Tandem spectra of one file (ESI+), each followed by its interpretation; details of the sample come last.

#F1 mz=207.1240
59.049 = 7% [C3H7O+ (loss of C7H8N4)], 73.065 = 30% [C4H9O+ (loss of C6H6N4)], 83.060 = 49% [C4H7N2+ (loss of C6H8N2O)], 107.060 = 7% [C6H7N2+ (loss of C4H8N2O)], 115.964 = 48%, 120.081 = 9% [C8H10N+ (loss of C2H5N3O)], 124.087 = 52% [C6H10N3+ (loss of C4H5NO)], 147.064 = 8%, 148.087 = 34% [C8H10N3+ (loss of C2H5NO)], 149.071 = 6% [C8H9N2O+ (loss of C2H6N2)], 156.991 = 7%, 165.113 = 100% [C8H13N4+ (loss of C2H2O)], 166.098 = 18% [C8H12N3O+ (loss of C2H3N)], 207.125 = 31% [C10H15N4O+ precursor]
Annotation: Best ion formula, uncertain: C10H15N4O+. Confidence 0.75. Retention 3.9 min.

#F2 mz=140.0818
56.050 = 12% [C3H6N+ (loss of C3H4N2O)], 57.045 = 12% [C2H5N2+ (loss of C4H5NO)], 58.029 = 14% [C2H4NO+ (loss of C4H6N2)], 70.065 = 9% [C4H8N+ (loss of C2H2N2O)], 81.045 = 8% [C4H5N2+ (loss of C2H5NO)], 95.060 = 9% [C5H7N2+ (loss of CH3NO)], 97.076 = 7% [C5H9N2+ (loss of HNCO)], 98.071 = 100% [C4H8N3+ (loss of C2H2O)], 98.097 = 7%, 99.055 = 25% [C4H7N2O+ (loss of C2H3N)], 99.092 = 8%, 116.972 = 14%, 122.071 = 58% [C6H8N3+ (loss of H2O)], 140.082 = 72% [C6H10N3O+ precursor]
Annotation: C6H10N3O+; most likely C6H9N3O as [M+H]+. No structure assigned. Confidence 0.85. Retention 3.9 min.

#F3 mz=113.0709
54.034 = 15% [C3H4N+ (loss of C2H5NO)], 56.050 = 4% [C3H6N+ (loss of C2H3NO)], 60.045 = 7% [C2H6NO+ (loss of C3H3N)], 68.050 = 5% [C4H6N+ (loss of CH3NO)], 69.034 = 100% [C4H5O+ (loss of CH4N2)], 70.029 = 59% [C3H4NO+ (loss of C2H5N)], 70.065 = 19% [C4H8N+ (loss of HNCO)], 83.060 = 79% [C4H7N2+ (loss of CH2O)], 95.024 = 6%, 95.060 = 14% [C5H7N2+ (loss of H2O)], 96.008 = 39%, 96.044 = 6% [C5H6NO+ (loss of NH3)], 96.081 = 16%, 113.071 = 23% [C5H9N2O+ precursor]
Annotation: C5H9N2O+; most likely C5H8N2O as [M+H]+. No structure assigned. Confidence 0.85. Retention 3.9 min.
Chance of each structure for C5H8N2O [M+H]+: 2H-pyrimidin-1-ylmethanol, OCN1C=CC=NC1: 15% | 1H-pyrazin-4-ylmethanol, OCN1C=CNC=C1: 3% | not listed: 82%

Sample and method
MS platform: Q Exactive
Sample metadata: run type: blank; method: reverse phase C8, positive ESI, Q Exactive Plus, ddMS2
Study: Mice GIMap Large-Intestine Positive
Repository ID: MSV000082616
